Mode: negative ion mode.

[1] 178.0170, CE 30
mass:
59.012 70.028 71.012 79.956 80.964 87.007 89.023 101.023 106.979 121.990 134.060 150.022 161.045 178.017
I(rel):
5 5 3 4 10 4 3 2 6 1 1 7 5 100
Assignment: C5H8NO4S-; most likely C5H9NO4S as [M-H]-. No structure assigned. Likely class: Organic sulfonic acids and derivatives. Confidence 0.99. Observed at 1.7 min.
Fragment ions: 59.012: C2H3O2-; 70.028: C3H4NO-; 71.012: C3H3O2-; 80.964: HO3S-; 87.007: C3H3O3-; 89.023: C3H5O3-; 101.023: C4H5O3-; 106.979: C2H3O3S-; 121.990: C2H4NO3S-; 150.022: C4H8NO3S-; 178.017: precursor
Possible structures for C5H9NO4S [M-H]- (probability): O=CC=CNCCS(=O)(=O)O (in silico) (0.07); 2-(prop-2-enoylamino)ethanesulfonic acid, C=CC(=O)NCCS(=O)(=O)O (0.05); 1-(prop-2-enoylamino)ethanesulfonic acid, C=CC(=O)NC(C)S(=O)(=O)O (0.05); C=CN(C=O)CCS(=O)(=O)O (in silico) (0.04); other (0.79)

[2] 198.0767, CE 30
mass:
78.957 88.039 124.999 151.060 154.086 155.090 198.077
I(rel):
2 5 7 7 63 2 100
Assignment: Ion formula C9H12NO4-; adduct and structure open. Likely class: Carboxylic acids and derivatives. Confidence 0.95. Observed at 1.7 min.
Fragment ions: 88.039: C3H6NO2-; 154.086: C8H12NO2-; 198.077: precursor

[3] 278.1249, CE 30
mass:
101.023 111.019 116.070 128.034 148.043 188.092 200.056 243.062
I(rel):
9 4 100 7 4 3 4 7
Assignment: C11H20NO7-; most likely C11H21NO7 as [M-H]-. No structure assigned. Confidence 0.97. Observed at 2.1 min.
Fragment ions: 101.023: C4H5O3-; 116.070: C5H10NO2-; 128.034: C5H6NO3-

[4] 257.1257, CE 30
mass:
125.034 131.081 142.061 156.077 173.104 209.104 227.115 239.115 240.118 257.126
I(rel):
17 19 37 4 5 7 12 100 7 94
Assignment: Ion formula C10H17N4O4-; adduct and structure open. Another ion of the same compound would help confirm this. Confidence 0.98. Observed at 1.8 min.
Fragment ions: 125.034: C5H5N2O2-; 131.081: C5H11N2O2-; 142.061: C5H8N3O2-; 156.077: C6H10N3O2-; 173.104: C6H13N4O2-; 209.104: C9H13N4O2-; 227.115: C9H15N4O3-; 239.115: C10H15N4O3-; 257.126: precursor

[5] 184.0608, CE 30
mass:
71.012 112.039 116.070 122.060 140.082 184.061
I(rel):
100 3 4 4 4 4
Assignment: Ion formula C8H10NO4-; adduct and structure open. Confidence 0.99. Observed at 1.8 min.
Fragment ions: 71.012: C3H3O2-; 184.061: precursor

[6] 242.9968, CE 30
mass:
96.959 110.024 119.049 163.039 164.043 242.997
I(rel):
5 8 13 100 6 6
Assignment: C9H7O6S-; most likely C9H8O6S as [M-H]-. No structure assigned. Likely class: Cinnamic acids and derivatives. Confidence 0.99. Observed at 2.0 min.
Fragment ions: 96.959: HO4S-; 119.049: C8H7O-; 163.039: C9H7O3-; 242.997: precursor

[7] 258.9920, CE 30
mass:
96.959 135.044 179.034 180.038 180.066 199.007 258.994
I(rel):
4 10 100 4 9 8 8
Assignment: C9H7O7S-; most likely C9H8O7S as [M-H]-. No structure assigned. Confidence 0.98. Observed at 2.0 min.
Fragment ions: 96.959: HO4S-; 135.044: C8H7O2-; 179.034: C9H7O4-
Possible structures for C9H8O7S [M-H]- (probability): caffeic acid 3-sulfate, O=C(O)C=Cc1ccc(O)c(OS(=O)(=O)O)c1 (0.17); Caffeic acid 4-O-sulfate, O=C(O)C=Cc1ccc(OS(=O)(=O)O)c(O)c1 (0.17); other (0.66)

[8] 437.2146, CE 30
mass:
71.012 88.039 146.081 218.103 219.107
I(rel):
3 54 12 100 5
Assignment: Ion formula C18H33N2O10-; adduct and structure open. Likely class: Organooxygen compounds. Confidence 1.00. Observed at 2.1 min.
Fragment ions: 88.039: C3H6NO2-; 146.081: C6H12NO3-; 218.103: C9H16NO5-

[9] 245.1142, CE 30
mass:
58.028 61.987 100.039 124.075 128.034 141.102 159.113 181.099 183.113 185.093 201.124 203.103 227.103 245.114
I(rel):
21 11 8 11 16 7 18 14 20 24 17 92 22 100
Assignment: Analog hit: Aceglutamide | CC(=O)NC(CCC(N)=O)C(=O)O | [M-H]- | delta +58.0419 | +C3H6O. (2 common, 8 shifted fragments) That gives C10H18N2O5 ([M-H]-). The formula is firmer than the structure. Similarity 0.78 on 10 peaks. Observed at 1.9 min.
Fragment ions: 58.028: C2H4NO-; 100.039: C4H6NO2-; 124.075: C7H10NO-; 128.034: C5H6NO3-; 141.102: C7H13N2O-; 159.113: C7H15N2O2-; 183.113: C9H15N2O2-; 185.093: C8H13N2O3-; 201.124: C9H17N2O3-; 203.103: C8H15N2O4-; 227.103: C10H15N2O4-; 245.114: precursor

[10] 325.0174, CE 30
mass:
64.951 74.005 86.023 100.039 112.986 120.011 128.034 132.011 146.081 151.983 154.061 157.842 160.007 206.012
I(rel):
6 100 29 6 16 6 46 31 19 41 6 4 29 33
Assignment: C9H13N2O7S2-; most likely C9H14N2O7S2 as [M-H]-. No structure assigned. Likely class: Carboxylic acids and derivatives. Confidence 0.98. Observed at 1.9 min.
Fragment ions: 64.951: HS2-; 74.005: C2H4NS-; 86.023: C3H4NO2-; 100.039: C4H6NO2-; 112.986: C4HO4-; 120.011: C3H6NO2S-; 128.034: C5H6NO3-; 132.011: C4H6NO2S-; 146.081: C6H12NO3-; 160.007: C5H6NO3S-; 206.012: C6H8NO5S-
Possible structures for C9H14N2O7S2 [M-H]- (probability): COC(=O)C(=O)NC(CSSCC(N)C(=O)O)C(=O)O (in silico) (0.13); COC(=O)C(CSSCC(N)C(=O)O)NC(=O)C(=O)O (in silico) (0.03); other (0.84)

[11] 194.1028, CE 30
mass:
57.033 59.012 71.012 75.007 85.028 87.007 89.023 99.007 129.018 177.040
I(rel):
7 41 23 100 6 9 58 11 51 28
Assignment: Ion formula C7H16NO5-; adduct and structure open. Confidence 0.93. Observed at 1.7 min.
Fragment ions: 57.033: C3H5O-; 59.012: C2H3O2-; 71.012: C3H3O2-; 75.007: C2H3O3-; 85.028: C4H5O2-; 87.007: C3H3O3-; 89.023: C3H5O3-; 99.007: C4H3O3-
Possible structures for C7H17NO5 [M-H]- (probability): meglumine, CNCC(O)C(O)C(O)C(O)CO (0.15); 6-aminoheptane-1,2,3,4,5-pentol, CC(N)C(O)C(O)C(O)C(O)CO (0.04); other (0.81)

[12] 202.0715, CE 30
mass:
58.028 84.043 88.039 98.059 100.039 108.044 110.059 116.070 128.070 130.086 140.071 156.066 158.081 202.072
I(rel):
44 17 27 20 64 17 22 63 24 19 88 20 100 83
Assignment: Ion formula C8H12NO5-; adduct and structure open. Confidence 1.00. Observed at 1.8 min.
Fragment ions: 58.028: C2H4NO-; 84.043: C4H6NO-; 88.039: C3H6NO2-; 98.059: C5H8NO-; 100.039: C4H6NO2-; 108.044: C6H6NO-; 110.059: C6H8NO-; 116.070: C5H10NO2-; 128.070: C6H10NO2-; 130.086: C6H12NO2-; 140.071: C7H10NO2-; 156.066: C7H10NO3-; 158.081: C7H12NO3-; 202.072: precursor

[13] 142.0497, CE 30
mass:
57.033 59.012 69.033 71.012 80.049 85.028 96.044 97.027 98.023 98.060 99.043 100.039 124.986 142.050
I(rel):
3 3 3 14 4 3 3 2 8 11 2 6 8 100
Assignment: Ion formula C6H8NO3-; adduct and structure open. Confidence 0.91. Observed at 1.9 min.
Fragment ions: 57.033: C3H5O-; 59.012: C2H3O2-; 69.033: C4H5O-; 71.012: C3H3O2-; 80.049: C5H6N-; 85.028: C4H5O2-; 96.044: C5H6NO-; 97.027: C5H5O2-; 98.023: C4H4NO2-; 98.060: C5H8NO-; 99.043: C5H7O2-; 100.039: C4H6NO2-; 142.050: precursor

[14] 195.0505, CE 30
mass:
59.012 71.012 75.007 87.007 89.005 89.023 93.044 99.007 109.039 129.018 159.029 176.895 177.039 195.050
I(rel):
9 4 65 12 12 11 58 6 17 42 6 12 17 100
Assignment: Ion formula C6H11O7-; adduct and structure open. Likely class: Organooxygen compounds. Confidence 1.00. Observed at 1.9 min.
Fragment ions: 59.012: C2H3O2-; 71.012: C3H3O2-; 75.007: C2H3O3-; 87.007: C3H3O3-; 89.023: C3H5O3-; 99.007: C4H3O3-; 129.018: C5H5O4-; 159.029: C6H7O5-; 177.039: C6H9O6-; 195.050: precursor

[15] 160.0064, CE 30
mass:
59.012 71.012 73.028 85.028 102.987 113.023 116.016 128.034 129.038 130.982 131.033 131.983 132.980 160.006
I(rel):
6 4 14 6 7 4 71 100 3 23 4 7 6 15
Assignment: Ion formula C5H6NO3S-; adduct and structure open. Another ion of the same compound would help confirm this. Confidence 0.91. Observed at 1.9 min.
Fragment ions: 59.012: C2H3O2-; 71.012: C3H3O2-; 73.028: C3H5O2-; 85.028: C4H5O2-; 113.023: C5H5O3-; 116.016: C4H6NOS-; 128.034: C5H6NO3-; 160.006: precursor

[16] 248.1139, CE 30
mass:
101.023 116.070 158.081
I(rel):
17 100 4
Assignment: C10H18NO6-; most likely C10H19NO6 as [M-H]-. No structure assigned. Likely class: Carboxylic acids and derivatives. Confidence 0.99. Observed at 2.1 min.
Fragment ions: 101.023: C4H5O3-; 116.070: C5H10NO2-
Possible structures for C10H19NO6 [M-H]- (probability): CC(C)C(NCC(=O)C(O)C(O)CO)C(=O)O (0.22); other (0.78)

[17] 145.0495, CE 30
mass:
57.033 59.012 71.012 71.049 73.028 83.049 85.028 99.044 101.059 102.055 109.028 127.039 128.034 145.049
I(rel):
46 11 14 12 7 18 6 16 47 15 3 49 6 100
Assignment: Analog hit: 3-Hydroxyglutaric acid | O=C(O)CC(O)CC(=O)O | [M-H]- | delta -1.9793 | +CH2 -O. 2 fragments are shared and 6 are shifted. Likely C6H10O4, observed as [M-H]-. The scaffold is a hypothesis. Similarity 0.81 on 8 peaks. Observed at 1.7 min.
Fragment ions: 57.033: C3H5O-; 59.012: C2H3O2-; 83.049: C5H7O-; 85.028: C4H5O2-; 99.044: C5H7O2-; 101.059: C5H9O2-; 127.039: C6H7O3-; 145.049: precursor

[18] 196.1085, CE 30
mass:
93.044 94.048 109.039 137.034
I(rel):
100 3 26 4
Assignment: C9H14N3O2-; most likely C9H15N3O2 as [M-H]-. No structure assigned. Likely class: Carboxylic acids and derivatives. Confidence 0.96. Observed at 1.8 min.
Fragment ions: 93.044: C5H5N2-; 109.039: C5H5N2O-; 137.034: C6H5N2O2-
Possible structures for C9H15N3O2 [M-H]- (probability): Hercynine, C[N+](C)(C)C(Cc1cnc[nH]1)C(=O)[O-] (0.49); other (0.51)

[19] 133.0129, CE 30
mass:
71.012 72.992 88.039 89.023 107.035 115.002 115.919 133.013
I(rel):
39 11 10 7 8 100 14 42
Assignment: [M-H]-, C4H6O5, C(O)(CC(=O)O)C(=O)O, Malic acid [level 2] Isomers are not excluded. Belongs to Organic acids and derivatives > Hydroxy acids and derivatives. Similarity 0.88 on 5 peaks. Observed at 1.9 min.
Fragment ions: 71.012: C3H3O2-; 72.992: C2HO3-; 89.023: C3H5O3-; 115.002: C4H3O4-; 133.013: precursor

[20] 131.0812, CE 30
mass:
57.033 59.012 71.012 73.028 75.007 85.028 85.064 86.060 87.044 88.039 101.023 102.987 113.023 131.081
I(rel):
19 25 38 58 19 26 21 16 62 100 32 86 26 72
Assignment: C5H11N2O2-; most likely C5H12N2O2 as [M-H]-. No structure assigned. Likely class: Carboxylic acids and derivatives. Confidence 0.96. Observed at 2.0 min.
Fragment ions: 57.033: C3H5O-; 59.012: C2H3O2-; 71.012: C3H3O2-; 73.028: C3H5O2-; 85.028: C4H5O2-; 86.060: C4H8NO-; 87.044: C4H7O2-; 88.039: C3H6NO2-; 131.081: precursor
Possible structures for C5H12N2O2 [M-H]- (probability): 2-(1-aminoethylamino)propanoic acid, CC(N)NC(C)C(=O)O (0.33); other (0.67)

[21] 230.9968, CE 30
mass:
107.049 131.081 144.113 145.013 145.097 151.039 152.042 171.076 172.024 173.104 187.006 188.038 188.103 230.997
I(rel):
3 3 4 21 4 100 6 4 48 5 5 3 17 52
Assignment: C8H7O6S-; most likely C8H8O6S as [M-H]-. No structure assigned. Confidence 0.96. Observed at 1.7 min.
Fragment ions: 145.013: C5H5O5-; 151.039: C8H7O3-; 187.006: C7H7O4S-; 230.997: precursor

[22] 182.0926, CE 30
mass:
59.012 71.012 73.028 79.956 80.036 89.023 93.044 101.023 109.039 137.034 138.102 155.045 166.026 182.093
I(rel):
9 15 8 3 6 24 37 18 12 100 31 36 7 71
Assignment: C8H12N3O2-; most likely C8H13N3O2 as [M-H]-. No structure assigned. Likely class: Carboxylic acids and derivatives. Confidence 0.99. Observed at 1.8 min.
Fragment ions: 71.012: C3H3O2-; 73.028: C3H5O2-; 93.044: C5H5N2-; 109.039: C5H5N2O-; 137.034: C6H5N2O2-; 138.102: C7H12N3-; 182.093: precursor
Possible structures for C8H13N3O2 [M-H]- (probability): 2-(dimethylamino)-3-(1H-imidazol-5-yl)propanoic acid, CN(C)C(Cc1cnc[nH]1)C(=O)O (0.41); 2-(ethylamino)-3-(1H-imidazol-5-yl)propanoic acid, CCNC(Cc1cnc[nH]1)C(=O)O (0.19); other (0.40)

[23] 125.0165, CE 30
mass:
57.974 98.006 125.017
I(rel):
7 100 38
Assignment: Ion formula C5H5N2S-; adduct and structure open. Confidence 1.00. Observed at 1.7 min.
Fragment ions: 57.974: CNS-; 98.006: C4H4NS-; 125.017: precursor

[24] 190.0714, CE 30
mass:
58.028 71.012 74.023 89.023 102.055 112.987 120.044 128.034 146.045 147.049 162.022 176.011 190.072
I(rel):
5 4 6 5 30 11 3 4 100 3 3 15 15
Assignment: Ion formula C7H12NO5-; adduct and structure open. Likely class: Carboxylic acids and derivatives. Confidence 1.00. Observed at 1.8 min.
Fragment ions: 58.028: C2H4NO-; 74.023: C2H4NO2-; 89.023: C3H5O3-; 102.055: C4H8NO2-; 112.987: C4HO4-; 128.034: C5H6NO3-; 146.045: C5H8NO4-; 190.072: precursor

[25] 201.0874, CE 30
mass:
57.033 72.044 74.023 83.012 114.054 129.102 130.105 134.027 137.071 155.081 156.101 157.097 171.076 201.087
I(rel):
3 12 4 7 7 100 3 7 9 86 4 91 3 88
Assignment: Ion formula C8H13N2O4-; adduct and structure open. Confidence 1.00. Observed at 1.7 min.
Fragment ions: 72.044: C3H6NO-; 83.012: C4H3O2-; 114.054: C5H8NO2-; 129.102: C6H13N2O-; 137.071: C7H9N2O-; 155.081: C7H11N2O2-; 157.097: C7H13N2O2-; 201.087: precursor

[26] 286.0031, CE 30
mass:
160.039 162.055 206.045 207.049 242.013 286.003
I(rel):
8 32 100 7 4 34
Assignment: C10H8NO7S-; most likely C10H9NO7S as [M-H]-. No structure assigned. Confidence 1.00. Observed at 2.1 min.
Fragment ions: 160.039: C9H6NO2-; 162.055: C9H8NO2-; 206.045: C10H8NO4-

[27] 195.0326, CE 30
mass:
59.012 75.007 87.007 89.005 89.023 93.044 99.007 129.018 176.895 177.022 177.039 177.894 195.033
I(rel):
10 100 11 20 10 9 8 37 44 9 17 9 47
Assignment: C6H11O5S-; most likely C6H12O5S as [M-H]-. No structure assigned. Confidence 0.94. Observed at 1.9 min.
Fragment ions: 59.012: C2H3O2-; 75.007: C2H3O3-; 87.007: C3H3O3-; 89.005: C3H5OS-; 89.023: C3H5O3-; 99.007: C4H3O3-; 129.018: C5H5O4-; 177.022: C6H9O4S-; 195.033: precursor
Possible structures for C6H12O5S [M-H]- (probability): CSCC(O)C(O)C(O)C(=O)O (in silico) (0.17); 6-methylsulfanyloxane-2,3,4,5-tetrol, CSC1OC(O)C(O)C(O)C1O (0.04); S-methyl (2R,3R,4R)-2,3,4,5-tetrahydroxypentanethioate, CSC(=O)C(O)C(O)C(O)CO (0.04); other (0.75)

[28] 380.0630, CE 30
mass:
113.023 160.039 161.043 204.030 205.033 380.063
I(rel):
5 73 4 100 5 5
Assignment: C16H14NO10-; most likely C16H15NO10 as [M-H]-. No structure assigned. Likely class: Organooxygen compounds. Confidence 0.98. Observed at 2.1 min.
Fragment ions: 113.023: C5H5O3-; 160.039: C9H6NO2-; 204.030: C10H6NO4-; 380.063: precursor

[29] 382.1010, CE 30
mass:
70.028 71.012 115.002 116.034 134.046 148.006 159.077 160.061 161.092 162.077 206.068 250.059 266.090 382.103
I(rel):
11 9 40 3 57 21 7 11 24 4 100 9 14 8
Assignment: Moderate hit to S-N6-succinyladenosine, O=C(O)CC(Nc1ncnc2c1ncn2C1OC(CO)C(O)C1O)C(=O)O; C14H17N5O8 as [M-H]-. The formula is firmer than the structure. Belongs to Nucleosides, nucleotides, and analogues / Purine nucleosides. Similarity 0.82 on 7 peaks. Observed at 1.7 min.
Fragment ions: 71.012: C3H3O2-; 115.002: C4H3O4-

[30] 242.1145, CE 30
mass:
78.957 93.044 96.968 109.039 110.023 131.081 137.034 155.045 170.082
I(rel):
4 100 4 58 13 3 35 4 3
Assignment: Ion formula C10H16N3O4-; adduct and structure open. Likely class: Carboxylic acids and derivatives. Another ion of the same compound would help confirm this. Confidence 0.94. Observed at 1.8 min.
Fragment ions: 93.044: C5H5N2-; 109.039: C5H5N2O-; 110.023: C5H4NO2-; 137.034: C6H5N2O2-

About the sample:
Species: Mus musculus
Mass spectrometer: Thermo Q Exactive Orbitrap
Study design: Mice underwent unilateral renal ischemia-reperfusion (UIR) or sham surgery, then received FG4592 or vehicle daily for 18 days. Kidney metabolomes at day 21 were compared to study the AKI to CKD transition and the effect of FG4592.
Time: day 21 after surgery
Method: negative mode
Strain: C57BL/6
Treatment: sham surgery
Material: kidney
Dataset: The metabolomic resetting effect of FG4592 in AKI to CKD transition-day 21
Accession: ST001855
